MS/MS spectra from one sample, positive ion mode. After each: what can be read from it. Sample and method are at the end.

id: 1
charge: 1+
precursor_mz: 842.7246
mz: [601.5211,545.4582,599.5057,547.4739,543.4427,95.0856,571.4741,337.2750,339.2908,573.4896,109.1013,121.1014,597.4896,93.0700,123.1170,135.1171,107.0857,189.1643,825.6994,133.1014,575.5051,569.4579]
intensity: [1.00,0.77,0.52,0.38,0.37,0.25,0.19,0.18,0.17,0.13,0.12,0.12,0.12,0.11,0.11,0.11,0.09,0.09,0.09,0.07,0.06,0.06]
label: ["C39H69O4+","C35H61O4+","C39H67O4+","C35H63O4+","C35H59O4+","C7H11+","C37H63O4+","C21H37O3+","C21H39O3+","C37H65O4+","C8H13+",null,"C39H65O4+","C7H9+","C9H15+",null,"C8H11+","C14H21+","C53H93O6+ (loss of NH3)","C10H13+","C37H67O4+","C37H61O4+"]
ID: Lipid: TG 50:5 (C53H92O6, [M+NH4]+). Observed at 676 s. Collision energy 35.

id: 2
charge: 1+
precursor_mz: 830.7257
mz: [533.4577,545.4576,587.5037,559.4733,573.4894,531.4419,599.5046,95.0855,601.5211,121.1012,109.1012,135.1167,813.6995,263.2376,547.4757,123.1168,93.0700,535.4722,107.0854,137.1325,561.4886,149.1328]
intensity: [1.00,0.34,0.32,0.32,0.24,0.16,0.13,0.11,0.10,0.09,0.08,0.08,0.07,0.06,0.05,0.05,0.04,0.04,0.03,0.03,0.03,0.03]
label: ["C34H61O4+","C35H61O4+","C38H67O4+","C36H63O4+","C37H65O4+","C34H59O4+","C39H67O4+","C7H11+","C39H69O4+",null,"C8H13+",null,"C52H93O6+ (loss of NH3)","C18H31O+",null,"C9H15+","C7H9+","C34H63O4+",null,null,null,null]
ID: triacylglycerol; TG 49:4; C52H92O6; [M+NH4]+. Sum composition; the individual chains are not resolved. Observed at 678 s. Collision energy 35.

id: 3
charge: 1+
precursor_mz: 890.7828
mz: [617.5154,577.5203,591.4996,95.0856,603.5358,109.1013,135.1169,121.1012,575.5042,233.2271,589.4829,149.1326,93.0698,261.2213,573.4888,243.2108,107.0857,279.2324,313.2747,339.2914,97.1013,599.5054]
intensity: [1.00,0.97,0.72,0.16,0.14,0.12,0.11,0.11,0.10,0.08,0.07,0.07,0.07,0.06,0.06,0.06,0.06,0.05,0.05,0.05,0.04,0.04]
label: ["C39H69O5+","C37H69O4+","C37H67O5+","C7H11+","C39H71O4+","C8H13+",null,null,"C37H67O4+",null,null,null,null,"C18H29O+","C37H65O4+","C18H27+",null,"C18H31O2+","C19H37O3+",null,null,null]
ID: Level 3: C55H100O7 | [M+NH4]+ | TG 52:3;O or isomer. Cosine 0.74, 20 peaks. Observed at 679 s. Collision energy 35.

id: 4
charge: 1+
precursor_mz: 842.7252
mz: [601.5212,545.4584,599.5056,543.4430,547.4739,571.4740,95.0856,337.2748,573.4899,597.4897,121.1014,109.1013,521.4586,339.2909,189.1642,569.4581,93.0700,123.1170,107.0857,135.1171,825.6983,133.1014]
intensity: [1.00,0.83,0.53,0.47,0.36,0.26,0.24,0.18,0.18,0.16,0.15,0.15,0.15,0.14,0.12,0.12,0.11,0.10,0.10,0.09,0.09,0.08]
label: ["C39H69O4+","C35H61O4+","C39H67O4+","C35H59O4+","C35H63O4+","C37H63O4+","C7H11+","C21H37O3+","C37H65O4+","C39H65O4+",null,"C8H13+","C33H61O4+","C21H39O3+","C14H21+","C37H61O4+","C7H9+","C9H15+","C8H11+",null,"C53H93O6+ (loss of NH3)","C10H13+"]
ID: Lipid: TG 50:5 (C53H92O6, [M+NH4]+). Sum composition; the individual chains are not resolved. Observed at 680 s. Collision energy 35.

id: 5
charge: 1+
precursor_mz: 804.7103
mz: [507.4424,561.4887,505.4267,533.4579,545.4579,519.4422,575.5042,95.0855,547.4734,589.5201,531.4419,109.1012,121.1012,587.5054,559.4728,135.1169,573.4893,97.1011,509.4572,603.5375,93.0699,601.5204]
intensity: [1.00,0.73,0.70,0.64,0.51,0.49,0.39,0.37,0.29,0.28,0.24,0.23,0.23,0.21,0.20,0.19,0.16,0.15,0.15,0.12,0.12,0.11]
label: ["C32H59O4+","C36H65O4+","C32H57O4+","C34H61O4+","C35H61O4+","C33H59O4+","C37H67O4+","C7H11+","C35H63O4+","C38H69O4+","C34H59O4+","C8H13+",null,"C38H67O4+","C36H63O4+",null,"C37H65O4+","C7H13+","C32H61O4+","C39H71O4+","C7H9+","C39H69O4+"]
ID: triacylglycerol; TG 47:3; C50H90O6; [M+NH4]+. Observed at 680 s. Collision energy 35.

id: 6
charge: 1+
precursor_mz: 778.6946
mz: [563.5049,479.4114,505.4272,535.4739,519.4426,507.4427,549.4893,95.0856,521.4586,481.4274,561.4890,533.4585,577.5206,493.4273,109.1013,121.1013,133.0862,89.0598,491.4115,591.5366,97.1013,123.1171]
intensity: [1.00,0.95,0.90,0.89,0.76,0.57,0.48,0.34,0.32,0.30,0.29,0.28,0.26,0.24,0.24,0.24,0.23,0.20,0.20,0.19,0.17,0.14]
label: ["C36H67O4+","C30H55O4+","C32H57O4+","C34H63O4+","C33H59O4+","C32H59O4+","C35H65O4+","C7H11+","C33H61O4+","C30H57O4+","C36H65O4+","C34H61O4+","C37H69O4+","C31H57O4+","C8H13+",null,null,null,"C31H55O4+","C38H71O4+","C7H13+","C9H15+"]
ID: Lipid: TG 45:2 (C48H88O6, [M+NH4]+). Observed at 681 s. Collision energy 35.

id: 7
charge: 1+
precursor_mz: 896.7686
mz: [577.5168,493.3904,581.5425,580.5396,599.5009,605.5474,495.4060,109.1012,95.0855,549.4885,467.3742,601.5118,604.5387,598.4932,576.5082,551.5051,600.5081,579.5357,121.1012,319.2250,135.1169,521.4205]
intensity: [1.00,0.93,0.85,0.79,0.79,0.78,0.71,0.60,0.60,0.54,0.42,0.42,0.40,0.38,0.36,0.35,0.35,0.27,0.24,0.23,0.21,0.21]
label: [null,"C30H53O5+",null,null,null,null,"C30H55O5+","C8H13+","C7H11+","C35H65O4+","C28H51O5+",null,null,null,null,"C35H67O4+",null,"C37H71O4+",null,null,null,"C32H57O5+"]
ID: Lipid: TG 54:6 (C57H98O6, [M+NH4]+). Sum composition; the individual chains are not resolved. Observed at 681 s. Collision energy 35.

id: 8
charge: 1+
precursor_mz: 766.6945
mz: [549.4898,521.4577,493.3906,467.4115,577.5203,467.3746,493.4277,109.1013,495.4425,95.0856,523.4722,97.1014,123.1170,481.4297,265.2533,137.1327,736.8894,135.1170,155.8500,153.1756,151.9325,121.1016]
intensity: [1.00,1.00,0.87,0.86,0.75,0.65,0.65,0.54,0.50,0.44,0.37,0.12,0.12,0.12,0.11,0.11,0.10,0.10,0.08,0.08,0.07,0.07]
label: ["C35H65O4+","C33H61O4+",null,"C29H55O4+","C37H69O4+","C28H51O5+",null,"C8H13+","C31H59O4+","C7H11+","C33H63O4+","C7H13+","C9H15+",null,"C18H33O+","C10H17+",null,null,null,null,null,null]
ID: Ion C47H92NO6+, likely [M+NH4]+ of C47H88O6; structure open. Estimated probability 0.99. Observed at 682 s. Collision energy 35.

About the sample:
Organism or sample type: Homo sapiens
Instrument: Obitrap ID-X Tribrid
Study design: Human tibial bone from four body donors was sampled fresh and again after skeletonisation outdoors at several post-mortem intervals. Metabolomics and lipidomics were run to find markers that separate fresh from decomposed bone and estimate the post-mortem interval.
Clinical group: deceased body donor
Method: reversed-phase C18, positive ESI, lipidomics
Material: tibial bone
Time: 2-10 days (fresh, pre-placement)
Decomposition stage: Fresh
Project: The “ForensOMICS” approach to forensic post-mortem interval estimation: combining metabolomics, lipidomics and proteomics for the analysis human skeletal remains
